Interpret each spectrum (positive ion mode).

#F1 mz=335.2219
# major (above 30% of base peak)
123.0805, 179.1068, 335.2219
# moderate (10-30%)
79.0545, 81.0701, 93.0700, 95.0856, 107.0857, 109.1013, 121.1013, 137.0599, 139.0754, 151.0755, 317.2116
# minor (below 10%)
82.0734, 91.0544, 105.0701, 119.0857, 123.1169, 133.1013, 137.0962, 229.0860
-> Composition C20H31O4+; not identified further. Estimated probability 0.99. Eluted at 10.2 min.
Fragment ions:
- 335.2219 C20H31O4+ precursor
- 317.2116 C20H29O3+ loss of H2O
- 179.1068 C11H15O2+
- 151.0755 C9H11O2+
- 139.0754 C8H11O2+
- 137.0599 C8H9O2+
- 123.1169 C9H15+
- 119.0857 C9H11+
- 109.1013 C8H13+
- 107.0857 C8H11+
- 105.0701 C8H9+
- 95.0856 C7H11+
- 93.0700 C7H9+
- 91.0544 C7H7+
- 81.0701 C6H9+
- 79.0545 C6H7+

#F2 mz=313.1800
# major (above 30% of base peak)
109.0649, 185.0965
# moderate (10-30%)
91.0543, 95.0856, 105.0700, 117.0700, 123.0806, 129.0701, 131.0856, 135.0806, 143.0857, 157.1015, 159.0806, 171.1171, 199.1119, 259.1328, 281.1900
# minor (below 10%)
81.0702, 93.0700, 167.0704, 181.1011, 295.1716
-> Composition C20H25O3+; not identified further. Estimated probability 1.00. Eluted at 10.2 min.
Fragment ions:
- 259.1328 C16H19O3+ loss of C4H6
- 199.1119 C14H15O+
- 185.0965 C13H13O+
- 181.1011 C14H13+
- 171.1171 C13H15+
- 167.0704 C9H11O3+
- 159.0806 C11H11O+
- 157.1015 C12H13+
- 143.0857 C11H11+
- 135.0806 C9H11O+
- 131.0856 C10H11+
- 129.0701 C10H9+
- 117.0700 C9H9+
- 109.0649 C7H9O+
- 105.0700 C8H9+
- 95.0856 C7H11+
- 93.0700 C7H9+
- 91.0543 C7H7+
- 81.0702 C6H9+

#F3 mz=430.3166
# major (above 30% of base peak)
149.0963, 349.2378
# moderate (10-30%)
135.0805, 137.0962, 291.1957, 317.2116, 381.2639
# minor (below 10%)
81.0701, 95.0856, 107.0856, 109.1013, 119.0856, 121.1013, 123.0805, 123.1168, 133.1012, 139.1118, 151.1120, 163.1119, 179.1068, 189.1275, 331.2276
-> C23H44NO6+; most likely C23H40O6 as [M+NH4]+. No structure assigned. Estimated probability 0.98. Eluted at 10.3 min.
Fragment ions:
- 381.2639 C22H37O5+ loss of CH7NO
- 349.2378 C21H33O4+ loss of C2H11NO2
- 317.2116 C20H29O3+
- 179.1068 C11H15O2+
- 163.1119 C11H15O+
- 151.1120 C10H15O+
- 149.0963 C10H13O+
- 135.0805 C9H11O+
- 109.1013 C8H13+
- 107.0856 C8H11+
- 95.0856 C7H11+
- 81.0701 C6H9+

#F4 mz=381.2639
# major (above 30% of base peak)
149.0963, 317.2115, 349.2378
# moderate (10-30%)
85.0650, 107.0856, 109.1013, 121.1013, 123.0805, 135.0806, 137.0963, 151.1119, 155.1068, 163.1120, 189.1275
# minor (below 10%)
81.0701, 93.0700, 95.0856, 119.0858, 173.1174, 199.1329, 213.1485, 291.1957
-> Composition C22H37O5+; not identified further. Estimated probability 1.00. Eluted at 10.3 min.
Fragment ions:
- 349.2378 C21H33O4+ loss of CH4O
- 317.2115 C20H29O3+ loss of C2H8O2
- 291.1957 C18H27O3+ loss of C4H10O2
- 213.1485 C12H21O3+
- 199.1329 C11H19O3+
- 189.1275 C13H17O+
- 173.1174 C9H17O3+
- 163.1120 C11H15O+
- 155.1068 C9H15O2+
- 151.1119 C10H15O+
- 149.0963 C10H13O+
- 135.0806 C9H11O+
- 119.0858 C9H11+
- 109.1013 C8H13+
- 107.0856 C8H11+
- 95.0856 C7H11+
- 93.0700 C7H9+
- 85.0650 C5H9O+
- 81.0701 C6H9+

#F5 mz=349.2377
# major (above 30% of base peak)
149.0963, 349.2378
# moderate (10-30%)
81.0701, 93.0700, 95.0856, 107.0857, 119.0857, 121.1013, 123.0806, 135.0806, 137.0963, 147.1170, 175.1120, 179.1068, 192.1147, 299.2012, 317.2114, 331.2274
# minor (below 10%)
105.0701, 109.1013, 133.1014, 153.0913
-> Composition C21H33O4+; not identified further. Estimated probability 1.00. Eluted at 10.3 min.
Fragment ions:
- 349.2378 C21H33O4+ precursor
- 331.2274 C21H31O3+ loss of H2O
- 317.2114 C20H29O3+ loss of CH4O
- 299.2012 C20H27O2+ loss of CH6O2
- 192.1147 C12H16O2+•
- 179.1068 C11H15O2+
- 175.1120 C12H15O+
- 153.0913 C9H13O2+
- 149.0963 C10H13O+
- 147.1170 C11H15+
- 135.0806 C9H11O+
- 119.0857 C9H11+
- 109.1013 C8H13+
- 107.0857 C8H11+
- 105.0701 C8H9+
- 95.0856 C7H11+
- 93.0700 C7H9+
- 81.0701 C6H9+

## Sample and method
Organism: Pseudo-nitzschia cuspidata
Mass spectrometer: Q Exactive
Study design: Cultures of the diatom Pseudo-nitzschia cuspidata treated with jasmonic acid were analysed by LC-MS on a Q Exactive, alongside domoic acid and related standards, blanks and QC runs.
Treatment: jasmonic acid
Method: Q Exactive
Study: 220420 PcuspJA EnvMetabOrbi
MassIVE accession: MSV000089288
